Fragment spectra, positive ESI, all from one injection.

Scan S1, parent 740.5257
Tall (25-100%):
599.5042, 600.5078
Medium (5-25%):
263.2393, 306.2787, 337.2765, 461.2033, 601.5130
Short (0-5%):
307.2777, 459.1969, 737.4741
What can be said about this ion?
Lipid: PE 36:4 (C41H74NO8P, [M+H]+). Eluted at 13.1 min.
Peak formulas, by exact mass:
- 599.5042 = C39H67O4+
- 306.2787 = C20H36NO+

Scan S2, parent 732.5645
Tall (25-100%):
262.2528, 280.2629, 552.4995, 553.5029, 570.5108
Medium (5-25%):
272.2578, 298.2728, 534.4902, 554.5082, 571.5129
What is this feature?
C40H78NO10+; most likely C40H77NO10 as [M+H]+. No structure assigned. Class: Sphingolipids. Eluted at 9.6 min.
Peak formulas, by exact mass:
- 570.5108 = C34H68NO5+
- 552.4995 = C34H66NO4+
- 534.4902 = C34H64NO3+
- 280.2629 = C18H34NO+
- 272.2578 = C16H34NO2+
- 262.2528 = C18H32N+

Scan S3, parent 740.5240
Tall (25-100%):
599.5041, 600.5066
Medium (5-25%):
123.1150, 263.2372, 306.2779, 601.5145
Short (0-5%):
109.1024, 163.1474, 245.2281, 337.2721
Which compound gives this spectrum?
Level 3: PE 36:4 | C41H74NO8P | [M+H]+. Sum composition; the individual chains are not resolved. Eluted at 11.6 min.
Peak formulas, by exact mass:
- 599.5041 = C39H67O4+
- 263.2372 = C18H31O+

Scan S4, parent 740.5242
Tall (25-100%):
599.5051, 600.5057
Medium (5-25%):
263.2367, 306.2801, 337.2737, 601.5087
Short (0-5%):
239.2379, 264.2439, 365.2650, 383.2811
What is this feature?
[M+H]+ of PE 36:4, C41H74NO8P (rule-based lipid annotation). Eluted at 11.0 min.
Peak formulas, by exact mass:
- 599.5051 = C39H67O4+
- 337.2737 = C21H37O3+
- 306.2801 = C20H36NO+
- 263.2367 = C18H31O+

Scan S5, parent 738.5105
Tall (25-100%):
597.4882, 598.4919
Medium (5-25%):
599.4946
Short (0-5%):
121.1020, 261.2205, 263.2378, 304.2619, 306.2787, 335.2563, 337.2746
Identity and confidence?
PE 36:5, C41H72NO8P, [M+H]+; phosphatidylethanolamine by its class-specific fragments. Eluted at 10.1 min.
Peak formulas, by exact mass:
- 597.4882 = C39H65O4+
- 306.2787 = C20H36NO+
- 263.2378 = C18H31O+
- 121.1020 = C9H13+

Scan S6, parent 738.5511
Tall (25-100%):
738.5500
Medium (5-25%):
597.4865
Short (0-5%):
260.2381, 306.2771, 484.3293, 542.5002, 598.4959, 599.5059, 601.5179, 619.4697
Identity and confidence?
[M+Na]+ of HexCer 34:1;O3, C40H77NO9. Another ion of the same compound would help confirm this. Eluted at 10.1 min.
Peak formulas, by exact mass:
- 738.5500 = C40H77NNaO9+ precursor
- 599.5059 = C39H67O4+
- 598.4959 = C39H66O4+•
- 306.2771 = C18H37NNaO+
- 260.2381 = C18H30N+

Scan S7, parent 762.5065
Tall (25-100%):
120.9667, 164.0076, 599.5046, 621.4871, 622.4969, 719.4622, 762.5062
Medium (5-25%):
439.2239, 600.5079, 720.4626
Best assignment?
C41H74NNaO8P+; most likely C41H74NO8P as [M+Na]+. No structure assigned. Class: Glycerophospholipids. Eluted at 11.1 min.
Peak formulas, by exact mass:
- 762.5062 = C41H74NNaO8P+ precursor
- 719.4622 = C39H69NaO8P+ (C2H5N lost)
- 622.4969 = C37H69NO4P+
- 599.5046 = C39H67O4+
- 439.2239 = C23H36O6P+
- 164.0076 = C2H8NNaO4P+

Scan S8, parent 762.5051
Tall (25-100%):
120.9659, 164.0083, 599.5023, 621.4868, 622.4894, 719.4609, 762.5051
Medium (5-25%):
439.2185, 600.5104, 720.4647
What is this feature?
C41H74NNaO8P+; most likely C41H74NO8P as [M+Na]+. No structure assigned. Class: Glycerophospholipids. Eluted at 13.1 min.
Peak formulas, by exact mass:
- 762.5051 = C41H74NNaO8P+ precursor
- 719.4609 = C39H69NaO8P+ (C2H5N lost)
- 164.0083 = C2H8NNaO4P+

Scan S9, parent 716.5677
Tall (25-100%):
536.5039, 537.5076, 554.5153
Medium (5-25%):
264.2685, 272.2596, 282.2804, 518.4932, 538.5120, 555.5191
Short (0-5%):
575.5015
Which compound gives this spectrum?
C40H78NO9+; most likely C40H77NO9 as [M+H]+. No structure assigned. Class: Sphingolipids. Eluted at 10.1 min.
Peak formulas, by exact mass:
- 554.5153 = C34H68NO4+
- 536.5039 = C34H66NO3+
- 518.4932 = C34H64NO2+
- 264.2685 = C18H34N+

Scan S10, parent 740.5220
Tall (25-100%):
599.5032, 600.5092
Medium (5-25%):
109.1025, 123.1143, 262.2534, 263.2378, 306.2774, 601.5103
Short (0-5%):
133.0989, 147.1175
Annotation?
Fragments are those of a phosphatidylethanolamine. Mass fits PE 36:4, C41H74NO8P, as [M+H]+. Eluted at 11.0 min.
Peak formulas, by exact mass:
- 599.5032 = C39H67O4+
- 263.2378 = C18H31O+
- 262.2534 = C18H32N+

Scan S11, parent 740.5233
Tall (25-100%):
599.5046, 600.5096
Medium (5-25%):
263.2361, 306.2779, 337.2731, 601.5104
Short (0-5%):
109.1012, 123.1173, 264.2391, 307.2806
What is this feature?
[M+H]+ of PE 36:4, C41H74NO8P (rule-based lipid annotation). Sum composition; the individual chains are not resolved. Eluted at 13.1 min.
Peak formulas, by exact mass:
- 600.5096 = C35H71NO4P+
- 599.5046 = C39H67O4+
- 337.2731 = C21H37O3+
- 263.2361 = C18H31O+

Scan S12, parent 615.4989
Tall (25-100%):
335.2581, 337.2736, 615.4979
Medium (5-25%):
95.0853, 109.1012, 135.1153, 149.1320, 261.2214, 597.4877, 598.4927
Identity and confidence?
Tentative composition C39H67O5+. Eluted at 9.9 min.
Peak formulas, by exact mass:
- 615.4979 = C39H67O5+ precursor
- 597.4877 = C39H65O4+ (H2O lost)
- 337.2736 = C21H37O3+
- 335.2581 = C21H35O3+
- 261.2214 = C18H29O+
- 149.1320 = C11H17+
- 109.1012 = C8H13+
- 95.0853 = C7H11+

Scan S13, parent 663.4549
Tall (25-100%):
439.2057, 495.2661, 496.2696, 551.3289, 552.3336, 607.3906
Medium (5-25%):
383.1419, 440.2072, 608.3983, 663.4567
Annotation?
Putatively Tris(2,4-di-tert-butylphenyl)phosphate (C42H63O4P, [M+H]+): CC(C)(C)c1cc(C(C)(C)C)ccc1OP(=O)(Oc1ccc(C(C)(C)C)cc1C(C)(C)C)Oc1ccc(C(C)(C)C)cc1C(C)(C)C. Compound class: Organic phosphoric acids and derivatives. Eluted at 11.8 min.
Peak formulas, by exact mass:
- 663.4567 = C42H64O4P+ precursor
- 608.3983 = C38H57O4P+•
- 607.3906 = C38H56O4P+ (C4H8 lost)
- 551.3289 = C34H48O4P+
- 495.2661 = C30H40O4P+
- 383.1419 = C22H24O4P+

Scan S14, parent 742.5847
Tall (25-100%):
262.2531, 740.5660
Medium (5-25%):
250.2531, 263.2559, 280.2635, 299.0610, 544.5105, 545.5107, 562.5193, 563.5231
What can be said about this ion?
C42H80NO9+; most likely C42H79NO9 as [M+H]+. No structure assigned. Class: Sphingolipids. Eluted at 10.5 min.
Peak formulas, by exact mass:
- 562.5193 = C36H68NO3+
- 544.5105 = C36H66NO2+
- 280.2635 = C18H34NO+
- 262.2531 = C18H32N+
- 250.2531 = C17H32N+

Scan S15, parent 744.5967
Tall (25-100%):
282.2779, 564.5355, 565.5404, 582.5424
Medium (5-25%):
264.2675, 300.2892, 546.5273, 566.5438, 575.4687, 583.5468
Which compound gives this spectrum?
[M+H]+ of HexCer 36:1;O3, C42H81NO9. Eluted at 10.7 min.
Peak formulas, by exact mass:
- 564.5355 = C36H70NO3+
- 300.2892 = C18H38NO2+

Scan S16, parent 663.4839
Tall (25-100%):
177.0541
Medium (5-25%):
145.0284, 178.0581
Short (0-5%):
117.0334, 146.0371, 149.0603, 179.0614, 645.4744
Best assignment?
Ion formula C39H67O8+; adduct and structure open. Class: Cinnamic acids and derivatives. Eluted at 10.4 min.
Peak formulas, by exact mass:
- 177.0541 = C10H9O3+
- 145.0284 = C9H5O2+

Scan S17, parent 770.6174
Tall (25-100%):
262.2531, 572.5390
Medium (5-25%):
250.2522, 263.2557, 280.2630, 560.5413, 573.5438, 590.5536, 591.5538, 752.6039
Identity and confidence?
[M+H]+ of HexCer 38:2;O3, C44H83NO9. Eluted at 11.0 min.
Peak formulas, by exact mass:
- 752.6039 = C44H82NO8+ (H2O lost)
- 573.5438 = C35H73O5+
- 572.5390 = C38H70NO2+
- 560.5413 = C37H70NO2+
- 280.2630 = C18H34NO+
- 262.2531 = C18H32N+
- 250.2522 = C17H32N+

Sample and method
Source given for the study: food metagenome
MS platform: maXis
Study design: Grain, plant, animal-feed and complex food samples from the Global FoodOmics project were profiled by untargeted LC-MS/MS. The design is a survey of many different foods with no intervention.
Sample metadata: extract: ethanol; method: C18 RP-UHPLC, positive mode LC-MS/MS, Bruker maXis Impact; material: Grain_mixtures_zoo_foods_other_plant; food description: Dairy Cattle Feed (Modesto Milling Co)
Data set: GFOP - Food - Plate22 grain complex
Repository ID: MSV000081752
